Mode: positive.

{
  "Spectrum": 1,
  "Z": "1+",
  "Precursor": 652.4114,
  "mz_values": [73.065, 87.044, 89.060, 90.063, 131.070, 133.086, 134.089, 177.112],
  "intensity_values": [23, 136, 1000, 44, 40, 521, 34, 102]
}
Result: Tentative: HO-PEG14-OH (C28H58O15, [M+NH4]+), OCCOCCOCCOCCOCCOCCOCCOCCOCCOCCOCCOCCOCCOCCO, or a close isomer. Eluted at 2.9 min.
Annotated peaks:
  73.065 C4H9O+
  87.044 C4H7O2+
  89.060 C4H9O2+
  131.070 C6H11O3+
  133.086 C6H13O3+
  177.112 C8H17O4+

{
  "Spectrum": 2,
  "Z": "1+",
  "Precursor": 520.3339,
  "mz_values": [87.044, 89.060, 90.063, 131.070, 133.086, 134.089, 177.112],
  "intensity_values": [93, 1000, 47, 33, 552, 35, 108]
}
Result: Level 2: undecaethylene glycol | C22H46O12 | [M+NH4]+ | OCCOCCOCCOCCOCCOCCOCCOCCOCCOCCOCCO. (Organooxygen compounds). Eluted at 2.7 min.
Annotated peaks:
  87.044 C4H7O2+
  89.060 C4H9O2+ (*CCOCCO)
  131.070 C6H11O3+
  133.086 C6H13O3+ (*CCOCCOCCO)
  177.112 C8H17O4+ (*CCOCCOCCOCCO)

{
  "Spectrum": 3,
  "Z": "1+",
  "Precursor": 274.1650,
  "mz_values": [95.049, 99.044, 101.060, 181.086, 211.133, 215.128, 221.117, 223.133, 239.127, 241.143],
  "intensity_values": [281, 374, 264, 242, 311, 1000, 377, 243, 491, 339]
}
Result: Ion formula C13H24NO5+; adduct and structure open. Eluted at 2.6 min.
Annotated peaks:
  95.049 C6H7O+
  99.044 C5H7O2+
  101.060 C5H9O2+
  181.086 C10H13O3+
  211.133 C12H19O3+
  215.128 C11H19O4+
  221.117 C13H17O3+
  239.127 C13H19O4+

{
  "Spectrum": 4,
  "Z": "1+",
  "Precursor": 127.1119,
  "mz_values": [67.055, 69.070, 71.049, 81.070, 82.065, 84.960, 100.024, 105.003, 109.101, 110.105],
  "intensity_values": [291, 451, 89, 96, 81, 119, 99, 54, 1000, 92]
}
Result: Ion formula C8H15O+; adduct and structure open. Eluted at 2.9 min.
Annotated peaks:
  67.055 C5H7+
  69.070 C5H9+
  71.049 C4H7O+
  81.070 C6H9+
  109.101 C8H13+
Ranked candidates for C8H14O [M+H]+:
  sulcatone, CC(=O)CCC=C(C)C: 17%
  5-Octen-2-one, CCC=CCCC(C)=O: 5%
  5-Methyl-5-hepten-2-one, CC=C(C)CCC(C)=O: 5%
  not listed: 73%

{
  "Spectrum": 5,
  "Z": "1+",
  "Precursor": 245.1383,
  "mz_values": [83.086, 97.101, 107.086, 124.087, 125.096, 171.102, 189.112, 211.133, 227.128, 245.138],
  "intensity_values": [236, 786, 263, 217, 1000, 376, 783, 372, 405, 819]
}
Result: Formula only (level 4): ion C12H21O5+; adduct uncertain. Eluted at 2.9 min.
Annotated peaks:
  83.086 C6H11+
  97.101 C7H13+
  107.086 C8H11+
  125.096 C8H13O+
  171.102 C9H15O3+
  189.112 C9H17O4+
  227.128 C12H19O4+
  245.138 precursor

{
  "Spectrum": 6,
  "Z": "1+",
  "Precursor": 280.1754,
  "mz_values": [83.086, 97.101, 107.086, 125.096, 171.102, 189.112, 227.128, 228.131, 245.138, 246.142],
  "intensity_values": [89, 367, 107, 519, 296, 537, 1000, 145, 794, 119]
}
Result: Likely formula C12H22O6 ([M+NH4]+, ion C12H26NO6+). Eluted at 2.9 min.
Annotated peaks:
  83.086 C6H11+
  97.101 C7H13+
  107.086 C8H11+
  125.096 C8H13O+
  171.102 C9H15O3+
  189.112 C9H17O4+
  227.128 C12H19O4+
  245.138 C12H21O5+

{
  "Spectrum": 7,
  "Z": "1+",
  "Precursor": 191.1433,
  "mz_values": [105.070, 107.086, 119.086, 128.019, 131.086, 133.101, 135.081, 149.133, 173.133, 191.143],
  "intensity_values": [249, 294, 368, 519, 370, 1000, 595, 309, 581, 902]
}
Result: Ion formula C13H19O+; adduct and structure open. Eluted at 2.9 min.
Annotated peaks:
  105.070 C8H9+
  107.086 C8H11+
  119.086 C9H11+
  131.086 C10H11+
  133.101 C10H13+
  135.081 C9H11O+
  149.133 C11H17+
  173.133 C13H17+
  191.143 precursor

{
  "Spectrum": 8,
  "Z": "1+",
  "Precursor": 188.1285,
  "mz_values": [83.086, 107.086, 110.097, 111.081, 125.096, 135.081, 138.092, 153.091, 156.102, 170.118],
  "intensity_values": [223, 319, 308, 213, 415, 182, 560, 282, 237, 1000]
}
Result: Likely formula C9H17NO3 ([M+H]+, ion C9H18NO3+). Eluted at 2.5 min.
Annotated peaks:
  83.086 C6H11+
  107.086 C8H11+
  110.097 C7H12N+
  111.081 C7H11O+
  125.096 C8H13O+
  135.081 C9H11O+
  138.092 C8H12NO+
  153.091 C9H13O2+
  156.102 C8H14NO2+
  170.118 C9H16NO2+
Ranked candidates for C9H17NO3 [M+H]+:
  9-amino-9-oxononanoic acid, NC(=O)CCCCCCCC(=O)O: 41%
  not listed: 59%

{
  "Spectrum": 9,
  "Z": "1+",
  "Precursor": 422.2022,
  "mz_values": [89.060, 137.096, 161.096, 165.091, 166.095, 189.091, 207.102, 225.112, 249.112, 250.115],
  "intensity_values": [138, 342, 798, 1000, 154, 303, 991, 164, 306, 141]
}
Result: Likely formula C18H28O10 ([M+NH4]+, ion C18H32NO10+). Eluted at 2.8 min.
Annotated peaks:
  89.060 C4H9O2+
  137.096 C9H13O+
  161.096 C11H13O+
  165.091 C10H13O2+
  189.091 C12H13O2+
  207.102 C12H15O3+
  225.112 C12H17O4+
Ranked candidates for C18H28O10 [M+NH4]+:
  CC(=CC=CCC(C)C(O)CC(=O)O)C(=O)OC1OC(CO)C(O)C(O)C1O: 6%
  CC(=CC=CCC(C)C(CC(=O)O)OC1OC(CO)C(O)C(O)C1O)C(=O)O: 4%
  not listed: 90%

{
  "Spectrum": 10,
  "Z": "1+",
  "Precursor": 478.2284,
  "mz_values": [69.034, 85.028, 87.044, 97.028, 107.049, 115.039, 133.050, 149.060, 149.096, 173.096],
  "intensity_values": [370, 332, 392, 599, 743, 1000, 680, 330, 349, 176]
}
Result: [M+NH4]+ of C21H32O11; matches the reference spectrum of CC(CCc1ccc(O)cc1)OC1OC(COC2OCC(O)(CO)C2O)C(O)C(O)C1O. A positional isomer or stereoisomer could give the same spectrum. (Lipids and lipid-like molecules > Fatty Acyls). Eluted at 2.5 min.
Annotated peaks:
  69.034 C4H5O+
  85.028 C4H5O2+
  87.044 C4H7O2+
  97.028 C5H5O2+
  107.049 C7H7O+
  115.039 C5H7O3+
  133.050 C5H9O4+
  149.060 C9H9O2+
  149.096 C10H13O+
  173.096 C12H13O+

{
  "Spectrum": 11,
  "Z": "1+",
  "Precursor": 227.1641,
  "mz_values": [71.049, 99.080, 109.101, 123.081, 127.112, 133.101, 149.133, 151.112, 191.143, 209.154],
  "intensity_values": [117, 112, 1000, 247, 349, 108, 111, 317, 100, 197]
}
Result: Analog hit: 6-[(2Z)-pent-2-en-1-yl]oxan-2-one | CCC=CCC1CCCC(=O)O1 | [M+H]+ | delta +58.0419 | +C3H6O. 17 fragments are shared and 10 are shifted. Formula C13H22O3, [M+H]+. The formula is firmer than the structure. Eluted at 2.8 min.
Annotated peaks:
  71.049 C4H7O+
  109.101 C8H13+
  123.081 C8H11O+
  127.112 C8H15O+
  133.101 C10H13+
  151.112 C10H15O+
  191.143 C13H19O+
  209.154 C13H21O2+

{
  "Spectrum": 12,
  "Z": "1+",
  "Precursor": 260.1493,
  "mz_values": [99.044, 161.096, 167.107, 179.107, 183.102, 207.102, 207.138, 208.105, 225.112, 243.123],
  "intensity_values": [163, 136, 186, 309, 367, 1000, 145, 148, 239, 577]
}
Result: Ion formula C12H22NO5+; adduct and structure open. Eluted at 2.7 min.
Annotated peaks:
  99.044 C5H7O2+
  161.096 C11H13O+
  167.107 C10H15O2+
  179.107 C11H15O2+
  183.102 C10H15O3+
  207.102 C12H15O3+
  225.112 C12H17O4+
  243.123 C12H19O5+

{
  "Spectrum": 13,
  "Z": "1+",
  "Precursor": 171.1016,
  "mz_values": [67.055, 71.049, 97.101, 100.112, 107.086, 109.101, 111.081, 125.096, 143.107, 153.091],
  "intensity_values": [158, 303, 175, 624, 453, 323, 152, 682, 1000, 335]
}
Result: Likely formula C9H14O3 ([M+H]+, ion C9H15O3+). Eluted at 2.6 min.
Annotated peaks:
  67.055 C5H7+
  71.049 C4H7O+
  97.101 C7H13+
  107.086 C8H11+
  109.101 C8H13+
  111.081 C7H11O+
  125.096 C8H13O+
  143.107 C8H15O2+
  153.091 C9H13O2+

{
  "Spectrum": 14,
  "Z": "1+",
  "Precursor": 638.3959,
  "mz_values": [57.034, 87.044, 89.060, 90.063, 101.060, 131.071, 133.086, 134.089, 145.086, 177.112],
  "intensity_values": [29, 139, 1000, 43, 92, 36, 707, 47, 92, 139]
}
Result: Likely formula C27H56O15 ([M+NH4]+, ion C27H60NO15+). Class: Glycerolipids. Eluted at 2.7 min.
Annotated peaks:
  87.044 C4H7O2+
  89.060 C4H9O2+
  101.060 C5H9O2+
  133.086 C6H13O3+
  145.086 C7H13O3+
  177.112 C8H17O4+
Ranked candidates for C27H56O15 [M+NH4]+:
  OCCOCCOCCOCCOCCOCCOCCOCCOCCOCCOCCOCOCCOCCO: 11%
  OCCOCCOCCOCCOCCOCCOCC(O)COCCOCCOCCOCCOCCOCCO (in silico): 10%
  not listed: 79%

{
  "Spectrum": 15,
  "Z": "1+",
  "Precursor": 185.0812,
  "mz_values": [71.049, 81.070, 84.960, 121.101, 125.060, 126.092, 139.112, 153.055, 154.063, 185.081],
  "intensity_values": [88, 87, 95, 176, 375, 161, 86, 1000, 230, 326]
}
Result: Likely formula C9H12O4 ([M+H]+, ion C9H13O4+). Eluted at 2.6 min.
Annotated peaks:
  71.049 C4H7O+
  81.070 C6H9+
  125.060 C7H9O2+
  153.055 C8H9O3+
  154.063 C8H10O3+•
  185.081 precursor
Ranked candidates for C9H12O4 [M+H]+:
  2,4,5-trimethoxyphenol, COc1cc(OC)c(OC)cc1O: 20%
  3,4,5-Trimethoxyphenol, COc1cc(O)cc(OC)c1OC: 8%
  not listed: 72%

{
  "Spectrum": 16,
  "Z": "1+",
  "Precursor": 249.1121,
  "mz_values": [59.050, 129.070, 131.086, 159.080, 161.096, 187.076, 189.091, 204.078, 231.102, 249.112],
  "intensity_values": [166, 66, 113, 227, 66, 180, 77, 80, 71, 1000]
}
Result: Ion formula C14H17O4+; adduct and structure open. Eluted at 2.8 min.
Annotated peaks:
  59.050 C3H7O+
  129.070 C10H9+
  131.086 C10H11+
  159.080 C11H11O+
  161.096 C11H13O+
  187.076 C12H11O2+
  189.091 C12H13O2+
  204.078 C12H12O3+•
  231.102 C14H15O3+
  249.112 precursor

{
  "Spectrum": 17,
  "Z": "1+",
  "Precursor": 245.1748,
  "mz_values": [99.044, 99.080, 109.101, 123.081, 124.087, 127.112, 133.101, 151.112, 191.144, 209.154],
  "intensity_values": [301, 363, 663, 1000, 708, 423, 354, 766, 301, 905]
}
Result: Ion C13H25O4+; neutral C13H24O4, RDBE 2; structure open. Eluted at 2.7 min.
Annotated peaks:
  99.044 C5H7O2+
  99.080 C6H11O+
  109.101 C8H13+
  123.081 C8H11O+
  127.112 C8H15O+
  133.101 C10H13+
  151.112 C10H15O+
  191.144 C13H19O+
  209.154 C13H21O2+

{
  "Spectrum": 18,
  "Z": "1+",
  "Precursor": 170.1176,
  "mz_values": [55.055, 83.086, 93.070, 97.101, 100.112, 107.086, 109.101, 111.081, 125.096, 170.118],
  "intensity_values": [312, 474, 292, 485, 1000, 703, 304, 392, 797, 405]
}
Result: Ion formula C9H16NO2+; adduct and structure open. Eluted at 2.5 min.
Annotated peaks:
  55.055 C4H7+
  83.086 C6H11+
  93.070 C7H9+
  97.101 C7H13+
  100.112 C6H14N+
  107.086 C8H11+
  109.101 C8H13+
  111.081 C7H11O+
  125.096 C8H13O+
  170.118 precursor

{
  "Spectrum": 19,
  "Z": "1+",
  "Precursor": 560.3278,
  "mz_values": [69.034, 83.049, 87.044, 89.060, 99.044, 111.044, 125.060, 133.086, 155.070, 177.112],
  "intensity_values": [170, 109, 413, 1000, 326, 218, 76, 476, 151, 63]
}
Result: Likely formula C24H46O13 ([M+NH4]+, ion C24H50NO13+). Eluted at 2.6 min.
Annotated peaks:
  69.034 C4H5O+
  83.049 C5H7O+
  87.044 C4H7O2+
  89.060 C4H9O2+
  99.044 C5H7O2+
  111.044 C6H7O2+
  125.060 C7H9O2+
  133.086 C6H13O3+
  155.070 C8H11O3+
  177.112 C8H17O4+

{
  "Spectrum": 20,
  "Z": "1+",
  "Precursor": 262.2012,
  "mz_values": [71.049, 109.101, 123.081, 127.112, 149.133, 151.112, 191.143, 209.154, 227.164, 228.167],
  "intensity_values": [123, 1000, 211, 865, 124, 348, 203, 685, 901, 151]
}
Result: Likely formula C13H24O4 ([M+NH4]+, ion C13H28NO4+). Eluted at 2.8 min.
Annotated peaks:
  71.049 C4H7O+
  109.101 C8H13+
  123.081 C8H11O+
  127.112 C8H15O+
  149.133 C11H17+
  151.112 C10H15O+
  191.143 C13H19O+
  209.154 C13H21O2+
  227.164 C13H23O3+
Ranked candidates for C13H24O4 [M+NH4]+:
  CC(=O)CCC(O)C1(C)CCC(C(C)(C)O)O1: 11%
  not listed: 89%

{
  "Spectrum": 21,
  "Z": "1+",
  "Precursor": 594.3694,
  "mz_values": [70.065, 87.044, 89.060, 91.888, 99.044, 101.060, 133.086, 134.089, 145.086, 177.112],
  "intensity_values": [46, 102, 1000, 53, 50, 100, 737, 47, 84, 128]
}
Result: Likely formula C25H52O14 ([M+NH4]+, ion C25H56NO14+). Class: Glycerolipids. Eluted at 2.7 min.
Annotated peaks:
  87.044 C4H7O2+
  89.060 C4H9O2+
  99.044 C5H7O2+
  101.060 C5H9O2+
  133.086 C6H13O3+
  145.086 C7H13O3+
  177.112 C8H17O4+
Ranked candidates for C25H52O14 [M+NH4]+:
  OCCOCCOCCOCCOCCOCCOCC(O)COCCOCCOCCOCCOCCO (in silico): 7%
  OCCOCCOCCOCCOCCOCCOCCOCCOCCOCCOCCOCC(O)CO (in silico): 5%
  COC(O)COCCOCCOCCOCCOCCOCCOCCOCCOCCOCCOCCO: 4%
  OCCOCCOCCOCCOCCOCCOCCOCC(O)COCCOCCOCCOCCO (in silico): 3%
  not listed: 81%

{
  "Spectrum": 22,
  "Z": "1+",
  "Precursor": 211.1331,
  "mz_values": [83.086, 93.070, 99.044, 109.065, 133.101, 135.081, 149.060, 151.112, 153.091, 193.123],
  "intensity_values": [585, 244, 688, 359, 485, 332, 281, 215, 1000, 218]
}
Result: Precursor ion composition C12H19O3+; no structure assigned. Eluted at 2.5 min.
Annotated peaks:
  83.086 C6H11+
  93.070 C7H9+
  99.044 C5H7O2+
  109.065 C7H9O+
  133.101 C10H13+
  135.081 C9H11O+
  149.060 C9H9O2+
  151.112 C10H15O+
  153.091 C9H13O2+
  193.123 C12H17O2+

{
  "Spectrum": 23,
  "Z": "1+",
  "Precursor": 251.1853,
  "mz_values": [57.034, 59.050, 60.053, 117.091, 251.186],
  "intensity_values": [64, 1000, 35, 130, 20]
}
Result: Likely formula C12H26O5 ([M+H]+, ion C12H27O5+). Class: Organooxygen compounds. Eluted at 2.8 min.
Annotated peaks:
  57.034 C3H5O+
  59.050 C3H7O+
  117.091 C6H13O2+
  251.186 precursor
Ranked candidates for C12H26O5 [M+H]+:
  Tetrapropylene glycol, CC(O)COC(C)COC(C)COC(C)CO: 48%
  CC(O)COCC(C)OC(C)COCC(C)O: 5%
  1-[2-[2-(2-hydroxypropoxy)propoxy]propoxy]propan-2-ol, CC(O)COCC(C)OCC(C)OCC(C)O: 4%
  CC(O)COC(C)COCC(C)OCC(C)O: 4%
  not listed: 39%

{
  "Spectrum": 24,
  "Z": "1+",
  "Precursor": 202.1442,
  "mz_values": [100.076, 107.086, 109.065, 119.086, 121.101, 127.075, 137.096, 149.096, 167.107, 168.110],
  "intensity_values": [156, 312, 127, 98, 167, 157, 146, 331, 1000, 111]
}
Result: Likely formula C10H16O3 ([M+NH4]+, ion C10H20NO3+). Eluted at 2.7 min.
Annotated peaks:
  107.086 C8H11+
  109.065 C7H9O+
  119.086 C9H11+
  121.101 C9H13+
  127.075 C7H11O2+
  137.096 C9H13O+
  149.096 C10H13O+
  167.107 C10H15O2+

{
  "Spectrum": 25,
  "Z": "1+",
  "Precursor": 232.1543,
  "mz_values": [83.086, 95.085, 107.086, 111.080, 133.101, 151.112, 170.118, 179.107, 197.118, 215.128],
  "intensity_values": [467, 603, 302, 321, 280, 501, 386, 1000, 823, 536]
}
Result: Ion formula C11H22NO4+; adduct and structure open. Eluted at 2.5 min.
Annotated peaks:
  83.086 C6H11+
  95.085 C7H11+
  107.086 C8H11+
  111.080 C7H11O+
  133.101 C10H13+
  151.112 C10H15O+
  170.118 C9H16NO2+
  179.107 C11H15O2+
  197.118 C11H17O3+
  215.128 C11H19O4+

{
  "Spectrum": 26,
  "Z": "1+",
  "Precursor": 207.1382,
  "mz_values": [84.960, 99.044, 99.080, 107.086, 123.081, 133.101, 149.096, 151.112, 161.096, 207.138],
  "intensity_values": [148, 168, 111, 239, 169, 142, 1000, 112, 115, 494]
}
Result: Ion formula C13H19O2+; adduct and structure open. Eluted at 2.5 min.
Annotated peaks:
  99.044 C5H7O2+
  99.080 C6H11O+
  107.086 C8H11+
  123.081 C8H11O+
  133.101 C10H13+
  149.096 C10H13O+
  151.112 C10H15O+
  161.096 C11H13O+
  207.138 precursor

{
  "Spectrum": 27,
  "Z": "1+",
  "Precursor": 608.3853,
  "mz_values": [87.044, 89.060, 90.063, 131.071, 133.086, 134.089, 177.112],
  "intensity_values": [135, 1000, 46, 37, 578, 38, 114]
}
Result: Level 3: C26H54O14 | [M+NH4]+ | HO-PEG13-OH or isomer | OCCOCCOCCOCCOCCOCCOCCOCCOCCOCCOCCOCCOCCO. Eluted at 2.8 min.
Annotated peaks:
  87.044 C4H7O2+
  89.060 C4H9O2+
  133.086 C6H13O3+
  177.112 C8H17O4+

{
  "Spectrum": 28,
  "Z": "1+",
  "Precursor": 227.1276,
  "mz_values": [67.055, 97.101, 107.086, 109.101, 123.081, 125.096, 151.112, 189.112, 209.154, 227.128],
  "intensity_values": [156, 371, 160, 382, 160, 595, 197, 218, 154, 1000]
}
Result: Ion formula C12H19O4+; adduct and structure open. May be an in-source fragment. Eluted at 2.9 min.
Annotated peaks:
  67.055 C5H7+
  97.101 C7H13+
  107.086 C8H11+
  109.101 C8H13+
  123.081 C8H11O+
  125.096 C8H13O+
  151.112 C10H15O+
  189.112 C9H17O4+
  227.128 precursor

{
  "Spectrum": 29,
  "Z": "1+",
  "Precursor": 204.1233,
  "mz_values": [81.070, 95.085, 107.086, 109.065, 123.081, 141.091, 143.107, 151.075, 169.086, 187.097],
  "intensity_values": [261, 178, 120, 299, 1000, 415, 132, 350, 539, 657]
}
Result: Ion formula C9H18NO4+; adduct and structure open. Eluted at 2.5 min.
Annotated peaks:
  81.070 C6H9+
  95.085 C7H11+
  107.086 C8H11+
  109.065 C7H9O+
  123.081 C8H11O+
  141.091 C8H13O2+
  143.107 C8H15O2+
  151.075 C9H11O2+
  169.086 C9H13O3+
  187.097 C9H15O4+

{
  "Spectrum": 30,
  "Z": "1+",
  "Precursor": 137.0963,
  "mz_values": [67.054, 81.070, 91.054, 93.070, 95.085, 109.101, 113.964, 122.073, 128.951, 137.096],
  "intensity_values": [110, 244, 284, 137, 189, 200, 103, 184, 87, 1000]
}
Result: Ion formula C9H13O+; adduct and structure open. Eluted at 2.9 min.
Annotated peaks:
  67.054 C5H7+
  81.070 C6H9+
  91.054 C7H7+
  93.070 C7H9+
  95.085 C7H11+
  109.101 C8H13+
  122.073 C8H10O+•
  137.096 precursor

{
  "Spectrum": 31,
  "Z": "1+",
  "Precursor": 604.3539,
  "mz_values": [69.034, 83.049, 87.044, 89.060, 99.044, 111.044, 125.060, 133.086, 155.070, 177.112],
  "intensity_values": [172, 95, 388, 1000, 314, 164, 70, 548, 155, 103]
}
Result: Likely formula C26H50O14 ([M+NH4]+, ion C26H54NO14+). Eluted at 2.7 min.
Annotated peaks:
  69.034 C4H5O+
  83.049 C5H7O+
  87.044 C4H7O2+
  89.060 C4H9O2+
  99.044 C5H7O2+
  111.044 C6H7O2+
  125.060 C7H9O2+
  133.086 C6H13O3+
  155.070 C8H11O3+
  177.112 C8H17O4+

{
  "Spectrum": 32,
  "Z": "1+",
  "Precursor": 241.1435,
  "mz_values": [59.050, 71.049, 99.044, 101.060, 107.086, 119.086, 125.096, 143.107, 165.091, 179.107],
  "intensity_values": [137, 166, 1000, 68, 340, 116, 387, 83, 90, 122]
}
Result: Ion formula C13H21O4+; adduct and structure open. Eluted at 2.7 min.
Annotated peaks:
  59.050 C3H7O+
  71.049 C4H7O+
  99.044 C5H7O2+
  101.060 C5H9O2+
  107.086 C8H11+
  119.086 C9H11+
  125.096 C8H13O+
  143.107 C8H15O2+
  165.091 C10H13O2+
  179.107 C11H15O2+

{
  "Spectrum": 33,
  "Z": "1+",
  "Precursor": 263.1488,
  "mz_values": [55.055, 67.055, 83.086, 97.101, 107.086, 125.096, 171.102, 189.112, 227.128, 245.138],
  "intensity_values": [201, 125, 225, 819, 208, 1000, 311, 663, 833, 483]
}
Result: Level 3: C12H22O6 | [M+H]+ | MG 9:1;O2 or isomer. Class: monoacylglycerol. Eluted at 3.0 min.
Annotated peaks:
  55.055 C4H7+
  67.055 C5H7+
  83.086 C6H11+
  97.101 C7H13+
  107.086 C8H11+
  125.096 C8H13O+
  171.102 C9H15O3+
  189.112 C9H17O4+
  227.128 C12H19O4+
  245.138 C12H21O5+

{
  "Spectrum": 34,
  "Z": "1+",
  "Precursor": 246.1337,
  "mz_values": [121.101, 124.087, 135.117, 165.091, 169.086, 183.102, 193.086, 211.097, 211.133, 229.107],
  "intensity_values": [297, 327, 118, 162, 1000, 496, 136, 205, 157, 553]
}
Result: Likely formula C11H16O5 ([M+NH4]+, ion C11H20NO5+). Eluted at 2.6 min.
Annotated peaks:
  121.101 C9H13+
  135.117 C10H15+
  165.091 C10H13O2+
  169.086 C9H13O3+
  183.102 C10H15O3+
  193.086 C11H13O3+
  211.097 C11H15O4+
  229.107 C11H17O5+

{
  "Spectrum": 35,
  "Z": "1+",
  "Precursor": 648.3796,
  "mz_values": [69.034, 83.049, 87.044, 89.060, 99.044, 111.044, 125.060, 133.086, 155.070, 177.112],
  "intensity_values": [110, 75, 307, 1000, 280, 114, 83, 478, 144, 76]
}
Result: Likely formula C28H54O15 ([M+NH4]+, ion C28H58NO15+). Eluted at 2.8 min.
Annotated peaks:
  69.034 C4H5O+
  83.049 C5H7O+
  87.044 C4H7O2+
  89.060 C4H9O2+
  99.044 C5H7O2+
  111.044 C6H7O2+
  125.060 C7H9O2+
  133.086 C6H13O3+
  155.070 C8H11O3+
  177.112 C8H17O4+
Ranked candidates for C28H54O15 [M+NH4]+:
  OCCOCCOCCOCCOCCOCCOC1COC2C(OCCOCCOCCOCCOCCO)COC12 (in silico): 14%
  not listed: 86%

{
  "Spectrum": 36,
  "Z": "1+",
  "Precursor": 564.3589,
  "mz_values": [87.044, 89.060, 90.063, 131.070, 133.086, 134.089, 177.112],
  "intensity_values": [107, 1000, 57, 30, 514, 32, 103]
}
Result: C24H50O13, seen as [M+NH4]+. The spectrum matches dodecaethylene glycol, OCCOCCOCCOCCOCCOCCOCCOCCOCCOCCOCCOCCO (MSI level 2). Isomers are not excluded. Belongs to Organic oxygen compounds / Organooxygen compounds. Eluted at 2.7 min.
Annotated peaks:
  87.044 C4H7O2+
  89.060 C4H9O2+ (*CCOCCO)
  131.070 C6H11O3+
  133.086 C6H13O3+ (*CCOCCOCCO)
  177.112 C8H17O4+ (*CCOCCOCCOCCO)

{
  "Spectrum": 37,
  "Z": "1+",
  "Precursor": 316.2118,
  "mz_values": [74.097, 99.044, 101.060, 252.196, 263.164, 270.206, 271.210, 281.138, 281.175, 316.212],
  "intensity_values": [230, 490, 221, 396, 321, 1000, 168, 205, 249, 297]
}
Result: Ion formula C16H30NO5+; adduct and structure open. Eluted at 2.9 min.
Annotated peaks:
  99.044 C5H7O2+
  101.060 C5H9O2+
  252.196 C15H26NO2+
  263.164 C16H23O3+
  270.206 C15H28NO3+
  281.175 C16H25O4+
  316.212 precursor

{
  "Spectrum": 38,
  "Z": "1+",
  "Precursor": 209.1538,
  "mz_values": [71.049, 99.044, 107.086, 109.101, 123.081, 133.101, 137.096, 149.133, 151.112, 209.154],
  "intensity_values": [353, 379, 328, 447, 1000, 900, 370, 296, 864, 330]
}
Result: Ion formula C13H21O2+; adduct and structure open. Eluted at 2.9 min.
Annotated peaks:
  71.049 C4H7O+
  99.044 C5H7O2+
  107.086 C8H11+
  109.101 C8H13+
  123.081 C8H11O+
  133.101 C10H13+
  137.096 C9H13O+
  149.133 C11H17+
  151.112 C10H15O+
  209.154 precursor

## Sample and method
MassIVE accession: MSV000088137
